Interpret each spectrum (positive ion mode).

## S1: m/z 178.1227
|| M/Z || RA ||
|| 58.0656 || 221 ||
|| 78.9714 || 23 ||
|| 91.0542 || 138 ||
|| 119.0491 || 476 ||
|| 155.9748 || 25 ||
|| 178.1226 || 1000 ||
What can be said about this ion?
Composition C11H16NO+; not identified further. Likely class: Benzene and substituted derivatives. Elutes at 16 s.
Candidates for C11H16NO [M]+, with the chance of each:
0.18 (3-formylphenyl)methyl-trimethylazanium, C[N+](C)(C)Cc1cccc(C=O)c1
0.18 (2-formylphenyl)methyl-trimethylazanium, C[N+](C)(C)Cc1ccccc1C=O
0.16 trimethyl(phenacyl)azanium, C[N+](C)(C)CC(=O)c1ccccc1
0.04 (4-formylphenyl)methyl-trimethylazanium, C[N+](C)(C)Cc1ccc(C=O)cc1
0.44 other
Peak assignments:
58.0656 = C3H8N+ (C8H8O lost)
91.0542 = C7H7+ (C4H9NO lost)
119.0491 = C8H7O+ (C3H9N lost)
178.1226 = C11H16NO+ (precursor)

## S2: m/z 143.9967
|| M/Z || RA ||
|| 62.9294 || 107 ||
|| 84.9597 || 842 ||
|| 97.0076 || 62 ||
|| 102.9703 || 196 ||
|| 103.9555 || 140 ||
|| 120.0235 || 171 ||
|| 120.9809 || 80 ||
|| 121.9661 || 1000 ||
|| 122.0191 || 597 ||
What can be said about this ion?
Unknown. Elutes at 139 s.

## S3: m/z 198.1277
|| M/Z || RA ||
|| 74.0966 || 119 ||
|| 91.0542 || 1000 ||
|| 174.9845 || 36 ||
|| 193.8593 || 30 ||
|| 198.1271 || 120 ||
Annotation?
Composition C14H16N+; not identified further. Likely class: Pyridines and derivatives. Elutes at 162 s.
Peak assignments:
91.0542 = C7H7+ (C7H9N lost)
198.1271 = C14H16N+ (precursor)

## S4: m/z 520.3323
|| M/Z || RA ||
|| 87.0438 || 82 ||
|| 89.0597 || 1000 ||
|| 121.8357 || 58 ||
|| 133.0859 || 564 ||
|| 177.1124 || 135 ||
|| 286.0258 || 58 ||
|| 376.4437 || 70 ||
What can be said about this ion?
[M+NH4]+ of C22H46O12: undecaethylene glycol, OCCOCCOCCOCCOCCOCCOCCOCCOCCOCCOCCO. Likely class: Organooxygen compounds. Elutes at 173 s.
Candidates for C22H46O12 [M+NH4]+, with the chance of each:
0.95 undecaethylene glycol, OCCOCCOCCOCCOCCOCCOCCOCCOCCOCCOCCO
0.05 other
Peak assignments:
87.0438 = C4H7O2+
89.0597 = C4H9O2+
133.0859 = C6H13O3+
177.1124 = C8H17O4+

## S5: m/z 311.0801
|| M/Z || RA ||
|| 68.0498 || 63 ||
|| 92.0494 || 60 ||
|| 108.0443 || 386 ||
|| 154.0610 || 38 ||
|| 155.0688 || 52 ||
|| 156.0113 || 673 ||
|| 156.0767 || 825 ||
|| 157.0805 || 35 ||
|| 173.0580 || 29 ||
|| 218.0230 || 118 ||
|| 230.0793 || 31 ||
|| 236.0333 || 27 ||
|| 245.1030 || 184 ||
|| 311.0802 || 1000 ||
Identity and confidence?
Neutral formula C12H14N4O4S ([M+H]+); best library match Sulfadimethoxine, SMILES COc1cc(NS(=O)(=O)c2ccc(N)cc2)nc(OC)n1. Alternative with the same formula: Sulfadoxine (COc1ncnc(NS(=O)(=O)c2ccc(N)cc2)c1OC). Compound class: Benzenoids / Benzene and substituted derivatives. Elutes at 219 s.
Peak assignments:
92.0494 = C6H6N+
108.0443 = C6H6NO+
154.0610 = C6H8N3O2+ (C6H7NO2S lost)
156.0113 = C6H6NO2S+ (C6H9N3O2 lost)
156.0767 = C6H10N3O2+ (C6H5NO2S lost)
218.0230 = C6H8N3O4S+ (C6H7N lost)
245.1030 = C12H13N4O2+ (H2O2S lost)
311.0802 = C12H15N4O4S+ (precursor)

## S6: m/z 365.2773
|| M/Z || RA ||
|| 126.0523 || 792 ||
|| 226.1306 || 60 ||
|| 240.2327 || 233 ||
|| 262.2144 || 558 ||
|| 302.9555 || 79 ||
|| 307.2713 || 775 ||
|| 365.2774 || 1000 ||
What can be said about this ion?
Lauramidopropyl betaine, CCCCCCCCCCCC(=O)NCCC[N+](C)(C)CC(=O)[O-] or a close isomer (C19H38N2O3, [M+Na]+). Likely class: Carboxylic acids and derivatives. Elutes at 293 s.
Candidates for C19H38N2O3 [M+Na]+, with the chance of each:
0.94 Lauramidopropyl betaine, CCCCCCCCCCCC(=O)NCCC[N+](C)(C)CC(=O)[O-]
0.06 other
Peak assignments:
126.0523 = C4H9NNaO2+
240.2327 = C15H30NO+ (C4H8NNaO2 lost)
262.2144 = C15H29NNaO+ (C4H9NO2 lost)
307.2713 = C17H36N2NaO+ (C2H2O2 lost)
365.2774 = C19H38N2NaO3+ (precursor)

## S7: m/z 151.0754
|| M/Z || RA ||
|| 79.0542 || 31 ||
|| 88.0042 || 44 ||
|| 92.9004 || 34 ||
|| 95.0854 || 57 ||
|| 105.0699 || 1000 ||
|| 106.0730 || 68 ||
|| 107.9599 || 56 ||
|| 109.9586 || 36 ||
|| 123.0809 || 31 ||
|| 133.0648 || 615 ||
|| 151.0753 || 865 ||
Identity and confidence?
Ion C9H11O2+, likely [M+H]+ of C9H10O2; structure open. Elutes at 367 s.
Candidates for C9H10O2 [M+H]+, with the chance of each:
0.30 Hydrocinnamic acid, O=C(O)CCc1ccccc1
0.05 CC(=O)c1cc(C)ccc1O
0.65 other
Peak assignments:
95.0854 = C7H11+ (C2O2 lost)
105.0699 = C8H9+ (CH2O2 lost)
133.0648 = C9H9O+ (H2O lost)
151.0753 = C9H11O2+ (precursor)

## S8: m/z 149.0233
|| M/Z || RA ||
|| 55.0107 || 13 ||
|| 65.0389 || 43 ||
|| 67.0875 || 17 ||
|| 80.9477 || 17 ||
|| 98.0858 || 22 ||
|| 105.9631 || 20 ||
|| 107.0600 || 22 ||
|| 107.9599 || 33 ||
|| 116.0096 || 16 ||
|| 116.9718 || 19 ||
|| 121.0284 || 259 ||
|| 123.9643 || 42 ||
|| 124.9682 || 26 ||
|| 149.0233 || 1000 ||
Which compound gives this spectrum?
Composition C8H5O3+; not identified further. Elutes at 402 s.
Peak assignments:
65.0389 = C5H5+ (C3O3 lost)
121.0284 = C7H5O2+ (CO lost)
149.0233 = C8H5O3+ (precursor)

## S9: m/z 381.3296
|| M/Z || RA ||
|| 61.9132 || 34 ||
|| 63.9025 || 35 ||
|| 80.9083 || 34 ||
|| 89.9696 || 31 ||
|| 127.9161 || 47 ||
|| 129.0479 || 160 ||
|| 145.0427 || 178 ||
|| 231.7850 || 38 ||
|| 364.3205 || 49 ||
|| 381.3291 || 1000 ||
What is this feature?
Unassigned. Elutes at 409 s.

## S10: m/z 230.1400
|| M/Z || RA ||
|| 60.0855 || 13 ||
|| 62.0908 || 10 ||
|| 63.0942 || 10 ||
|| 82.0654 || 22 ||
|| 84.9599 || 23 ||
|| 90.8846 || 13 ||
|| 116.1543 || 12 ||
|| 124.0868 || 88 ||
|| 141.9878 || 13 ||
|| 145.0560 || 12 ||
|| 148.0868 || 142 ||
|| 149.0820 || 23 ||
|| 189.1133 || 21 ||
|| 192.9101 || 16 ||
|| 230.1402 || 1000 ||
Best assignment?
Composition C12H16N5+; not identified further. Likely class: Diazines. Elutes at 432 s.
Peak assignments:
82.0654 = C5H8N+ (C7H8N4 lost)
124.0868 = C6H10N3+ (C6H6N2 lost)
148.0868 = C8H10N3+ (C4H6N2 lost)
149.0820 = C7H9N4+ (C5H7N lost)
189.1133 = C10H13N4+ (C2H3N lost)
230.1402 = C12H16N5+ (precursor)

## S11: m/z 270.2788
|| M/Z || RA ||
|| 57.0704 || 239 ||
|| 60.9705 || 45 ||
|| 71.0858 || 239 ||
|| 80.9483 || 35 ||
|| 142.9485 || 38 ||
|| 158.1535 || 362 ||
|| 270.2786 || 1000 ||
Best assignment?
Ion C17H36NO+, likely [M+H]+ of C17H35NO; structure open. Elutes at 470 s.
Candidates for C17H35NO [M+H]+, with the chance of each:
0.28 N,N-bis(2-ethylhexyl)formamide, CCCCC(CC)CN(C=O)CC(CC)CCCC
0.06 N,N-dioctylformamide, CCCCCCCCN(C=O)CCCCCCCC
0.04 N-octylnonanamide, CCCCCCCCNC(=O)CCCCCCCC
0.62 other
Peak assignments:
57.0704 = C4H9+
71.0858 = C5H11+ (C12H25NO lost)
158.1535 = C9H20NO+ (C8H16 lost)
270.2786 = C17H36NO+ (precursor)

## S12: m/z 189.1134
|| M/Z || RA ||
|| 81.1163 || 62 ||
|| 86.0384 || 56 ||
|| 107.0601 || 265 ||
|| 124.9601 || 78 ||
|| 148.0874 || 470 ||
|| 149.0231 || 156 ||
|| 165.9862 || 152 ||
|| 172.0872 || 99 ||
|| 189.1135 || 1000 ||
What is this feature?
Composition C10H13N4+; not identified further. Elutes at 471 s.
Peak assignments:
107.0601 = C6H7N2+ (C4H6N2 lost)
148.0874 = C8H10N3+ (C2H3N lost)
172.0872 = C10H10N3+ (NH3 lost)
189.1135 = C10H13N4+ (precursor)

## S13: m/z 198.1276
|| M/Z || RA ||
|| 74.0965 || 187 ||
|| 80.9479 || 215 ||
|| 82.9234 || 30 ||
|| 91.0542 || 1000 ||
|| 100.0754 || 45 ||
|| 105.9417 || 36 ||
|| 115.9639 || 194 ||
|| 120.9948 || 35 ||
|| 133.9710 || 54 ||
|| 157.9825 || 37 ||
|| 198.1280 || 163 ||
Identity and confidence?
Composition C14H16N+; not identified further. Likely class: Benzene and substituted derivatives. Elutes at 490 s.
Peak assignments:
91.0542 = C7H7+ (C7H9N lost)
198.1280 = C14H16N+ (precursor)

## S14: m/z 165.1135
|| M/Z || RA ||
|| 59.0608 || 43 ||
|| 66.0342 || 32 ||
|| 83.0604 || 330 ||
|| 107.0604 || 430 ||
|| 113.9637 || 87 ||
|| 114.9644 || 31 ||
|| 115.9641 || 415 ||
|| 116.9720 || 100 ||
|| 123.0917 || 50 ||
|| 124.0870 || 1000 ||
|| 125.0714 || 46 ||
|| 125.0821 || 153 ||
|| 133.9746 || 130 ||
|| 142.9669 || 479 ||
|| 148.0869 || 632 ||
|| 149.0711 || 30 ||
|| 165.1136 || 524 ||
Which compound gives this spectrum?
Composition C8H13N4+; not identified further. Elutes at 493 s.
Peak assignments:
59.0608 = C2H7N2+ (C6H6N2 lost)
83.0604 = C4H7N2+ (C4H6N2 lost)
107.0604 = C6H7N2+ (C2H6N2 lost)
123.0917 = C7H11N2+ (CH2N2 lost)
124.0870 = C6H10N3+ (C2H3N lost)
125.0821 = C5H9N4+ (C3H4 lost)
148.0869 = C8H10N3+ (NH3 lost)
165.1136 = C8H13N4+ (precursor)

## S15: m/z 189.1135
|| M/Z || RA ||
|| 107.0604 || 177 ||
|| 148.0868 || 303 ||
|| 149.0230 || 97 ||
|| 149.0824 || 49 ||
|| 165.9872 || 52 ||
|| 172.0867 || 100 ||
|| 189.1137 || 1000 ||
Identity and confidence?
Composition C10H13N4+; not identified further. Elutes at 502 s.
Peak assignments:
107.0604 = C6H7N2+ (C4H6N2 lost)
148.0868 = C8H10N3+ (C2H3N lost)
149.0824 = C7H9N4+ (C3H4 lost)
172.0867 = C10H10N3+ (NH3 lost)
189.1137 = C10H13N4+ (precursor)

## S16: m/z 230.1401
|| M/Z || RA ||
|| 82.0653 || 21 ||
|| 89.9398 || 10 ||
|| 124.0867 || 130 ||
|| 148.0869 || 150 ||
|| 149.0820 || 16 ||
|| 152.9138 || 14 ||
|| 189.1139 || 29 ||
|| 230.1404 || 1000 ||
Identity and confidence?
Composition C12H16N5+; not identified further. Likely class: Diazines. Elutes at 522 s.
Peak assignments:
82.0653 = C5H8N+ (C7H8N4 lost)
124.0867 = C6H10N3+ (C6H6N2 lost)
148.0869 = C8H10N3+ (C4H6N2 lost)
149.0820 = C7H9N4+ (C5H7N lost)
189.1139 = C10H13N4+ (C2H3N lost)
230.1404 = C12H16N5+ (precursor)

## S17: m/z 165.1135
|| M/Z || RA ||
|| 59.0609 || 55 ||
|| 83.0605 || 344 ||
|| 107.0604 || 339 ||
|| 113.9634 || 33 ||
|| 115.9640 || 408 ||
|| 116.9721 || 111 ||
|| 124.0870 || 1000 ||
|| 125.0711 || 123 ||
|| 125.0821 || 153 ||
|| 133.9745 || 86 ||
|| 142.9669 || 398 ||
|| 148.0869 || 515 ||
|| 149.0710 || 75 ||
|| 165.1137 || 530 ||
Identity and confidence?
Composition C8H13N4+; not identified further. Elutes at 523 s.
Peak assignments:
59.0609 = C2H7N2+ (C6H6N2 lost)
83.0605 = C4H7N2+ (C4H6N2 lost)
107.0604 = C6H7N2+ (C2H6N2 lost)
124.0870 = C6H10N3+ (C2H3N lost)
125.0821 = C5H9N4+ (C3H4 lost)
148.0869 = C8H10N3+ (NH3 lost)
165.1137 = C8H13N4+ (precursor)

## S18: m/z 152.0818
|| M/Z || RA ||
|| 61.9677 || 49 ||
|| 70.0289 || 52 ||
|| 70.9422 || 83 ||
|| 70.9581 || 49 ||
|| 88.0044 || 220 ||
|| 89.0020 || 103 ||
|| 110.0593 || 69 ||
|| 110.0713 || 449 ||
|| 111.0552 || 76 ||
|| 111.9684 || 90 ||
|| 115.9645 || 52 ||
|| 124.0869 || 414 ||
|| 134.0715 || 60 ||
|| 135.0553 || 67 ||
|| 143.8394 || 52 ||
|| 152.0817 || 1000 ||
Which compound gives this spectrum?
Composition C7H10N3O+; not identified further. Elutes at 551 s.
Peak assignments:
70.0289 = C3H4NO+ (C4H6N2 lost)
110.0593 = C6H8NO+ (CH2N2 lost)
110.0713 = C5H8N3+ (C2H2O lost)
111.0552 = C5H7N2O+ (C2H3N lost)
124.0869 = C6H10N3+ (CO lost)
134.0715 = C7H8N3+ (H2O lost)
135.0553 = C7H7N2O+ (NH3 lost)
152.0817 = C7H10N3O+ (precursor)

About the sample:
MS platform: Q Exactive
Preparation in this study: Plasma extracted with 80% methanol, lyophilized, resuspended in 50% methanol; 5 µL injected on C18 reverse-phase UHPLC, Q Exactive, positive mode, data-dependent MS/MS.
Material: sulfamethazine, sulfamethizole, sulfachloropyridazine, amitriptyline, coumarin 314
Run type: standard
Method: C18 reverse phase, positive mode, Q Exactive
Project: ONR Primary - plasma
Tags: GNPS, sleep, metabolomics
